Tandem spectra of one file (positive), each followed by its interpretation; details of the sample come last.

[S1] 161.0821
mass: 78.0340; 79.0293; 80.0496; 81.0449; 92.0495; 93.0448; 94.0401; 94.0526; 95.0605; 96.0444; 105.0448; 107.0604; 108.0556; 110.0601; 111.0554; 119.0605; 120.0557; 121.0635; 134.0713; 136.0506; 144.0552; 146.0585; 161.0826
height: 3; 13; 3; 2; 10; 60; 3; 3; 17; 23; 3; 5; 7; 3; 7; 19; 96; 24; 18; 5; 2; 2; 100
ion: -; C4H3N2+ (C4H6N2 lost); -; -; C6H6N+ (C2H3N3 lost); C5H5N2+ (C3H4N2 lost); -; -; C5H7N2+ (C3H2N2 lost); -; -; C6H7N2+ (C2H2N2 lost); C5H6N3+ (C3H3N lost); -; -; C7H7N2+ (CH2N2 lost); C6H6N3+ (C2H3N lost); C6H7N3+•; C7H8N3+ (HCN lost); -; -; -; C8H9N4+ (precursor)
Assignment: Ion formula C8H9N4+; adduct and structure open. tR 0.1 min.

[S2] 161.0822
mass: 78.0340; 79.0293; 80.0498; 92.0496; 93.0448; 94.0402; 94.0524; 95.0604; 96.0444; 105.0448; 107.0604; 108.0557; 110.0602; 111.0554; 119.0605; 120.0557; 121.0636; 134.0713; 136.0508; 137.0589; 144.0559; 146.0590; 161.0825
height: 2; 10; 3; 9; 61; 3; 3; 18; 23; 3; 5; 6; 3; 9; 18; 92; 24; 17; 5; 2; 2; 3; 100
ion: -; C4H3N2+ (C4H6N2 lost); -; C6H6N+ (C2H3N3 lost); C5H5N2+ (C3H4N2 lost); -; -; C5H7N2+ (C3H2N2 lost); -; -; C6H7N2+ (C2H2N2 lost); C5H6N3+ (C3H3N lost); -; -; C7H7N2+ (CH2N2 lost); C6H6N3+ (C2H3N lost); C6H7N3+•; C7H8N3+ (HCN lost); -; -; -; -; C8H9N4+ (precursor)
Assignment: Ion formula C8H9N4+; adduct and structure open. tR 0.2 min.

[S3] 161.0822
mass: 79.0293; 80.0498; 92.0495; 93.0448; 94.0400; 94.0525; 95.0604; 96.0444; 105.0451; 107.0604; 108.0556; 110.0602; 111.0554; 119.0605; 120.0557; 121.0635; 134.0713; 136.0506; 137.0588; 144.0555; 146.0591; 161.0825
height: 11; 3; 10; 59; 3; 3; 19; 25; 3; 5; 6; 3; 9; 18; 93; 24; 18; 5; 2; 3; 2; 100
ion: C4H3N2+ (C4H6N2 lost); -; C6H6N+ (C2H3N3 lost); C5H5N2+ (C3H4N2 lost); -; -; C5H7N2+ (C3H2N2 lost); -; -; C6H7N2+ (C2H2N2 lost); C5H6N3+ (C3H3N lost); -; -; C7H7N2+ (CH2N2 lost); C6H6N3+ (C2H3N lost); C6H7N3+•; C7H8N3+ (HCN lost); -; -; -; -; C8H9N4+ (precursor)
Assignment: Ion formula C8H9N4+; adduct and structure open. tR 0.3 min.

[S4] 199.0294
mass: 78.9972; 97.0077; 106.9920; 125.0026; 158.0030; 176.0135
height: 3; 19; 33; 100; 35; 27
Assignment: No confident match or formula. tR 0.6 min.

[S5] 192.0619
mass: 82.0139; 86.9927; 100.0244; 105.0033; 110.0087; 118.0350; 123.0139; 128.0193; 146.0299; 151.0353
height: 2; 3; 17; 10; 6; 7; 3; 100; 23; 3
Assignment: No annotation. tR 0.6 min.

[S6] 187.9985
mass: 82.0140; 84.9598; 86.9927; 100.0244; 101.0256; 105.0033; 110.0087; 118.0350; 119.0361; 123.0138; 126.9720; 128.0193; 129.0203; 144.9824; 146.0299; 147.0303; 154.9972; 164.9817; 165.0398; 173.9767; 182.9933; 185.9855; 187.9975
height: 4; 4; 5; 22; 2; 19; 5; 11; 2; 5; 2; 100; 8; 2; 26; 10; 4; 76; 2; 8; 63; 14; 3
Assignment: No annotation. tR 0.6 min.

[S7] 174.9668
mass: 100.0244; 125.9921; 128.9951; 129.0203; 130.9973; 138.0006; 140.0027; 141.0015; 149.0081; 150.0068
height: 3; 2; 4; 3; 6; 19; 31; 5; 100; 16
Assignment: Unknown. tR 0.6 min.

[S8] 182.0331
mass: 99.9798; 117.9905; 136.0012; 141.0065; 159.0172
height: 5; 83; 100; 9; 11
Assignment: No confident match or formula. tR 0.7 min.

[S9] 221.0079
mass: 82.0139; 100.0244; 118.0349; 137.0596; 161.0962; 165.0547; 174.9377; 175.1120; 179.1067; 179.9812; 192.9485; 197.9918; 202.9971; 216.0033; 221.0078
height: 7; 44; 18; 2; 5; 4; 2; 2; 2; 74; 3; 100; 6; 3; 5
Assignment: Unknown. tR 0.8 min.

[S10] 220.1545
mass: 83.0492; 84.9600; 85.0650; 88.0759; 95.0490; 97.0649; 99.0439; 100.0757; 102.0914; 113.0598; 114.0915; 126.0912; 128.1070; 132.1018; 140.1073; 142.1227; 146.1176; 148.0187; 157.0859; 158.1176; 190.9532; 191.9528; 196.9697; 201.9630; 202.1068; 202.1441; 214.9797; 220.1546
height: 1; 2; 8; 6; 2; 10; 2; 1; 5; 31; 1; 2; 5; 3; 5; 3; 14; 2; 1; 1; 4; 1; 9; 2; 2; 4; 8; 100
ion: -; -; C5H9O+; C4H10NO+; C6H7O+; C6H9O+; C5H7O2+; C5H10NO+; C5H12NO+; C6H9O2+; -; C7H12NO+ (C3H10O3 lost); C7H14NO+ (C3H8O3 lost); C6H14NO2+ (C4H8O2 lost); C8H14NO+ (C2H8O3 lost); C8H16NO+ (C2H6O3 lost); C7H16NO2+ (C3H6O2 lost); -; -; C8H16NO2+ (C2H6O2 lost); -; -; -; -; -; C10H20NO3+ (H2O lost); -; C10H22NO4+ (precursor)
Assignment: Ion formula C10H22NO4+; adduct and structure open. tR 0.8 min.

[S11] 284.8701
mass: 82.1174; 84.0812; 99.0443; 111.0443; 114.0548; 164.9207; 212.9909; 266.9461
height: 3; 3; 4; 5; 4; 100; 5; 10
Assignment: Unassigned. tR 0.9 min.

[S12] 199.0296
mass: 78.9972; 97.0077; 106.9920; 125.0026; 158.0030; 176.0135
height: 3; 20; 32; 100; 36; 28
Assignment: No confident match or formula. tR 1.0 min.

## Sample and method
Source given for the study: environmental samples
MS platform: Q Exactive
Study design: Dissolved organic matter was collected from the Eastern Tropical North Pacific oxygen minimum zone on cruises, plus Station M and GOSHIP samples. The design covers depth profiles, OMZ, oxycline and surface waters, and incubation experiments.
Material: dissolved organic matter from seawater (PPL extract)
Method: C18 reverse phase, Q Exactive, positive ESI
Extract: solid phase extraction (PPL), methanol
Data set: Lab ETNP 2017 and 2018
Keywords: DOM, marine metabolomes
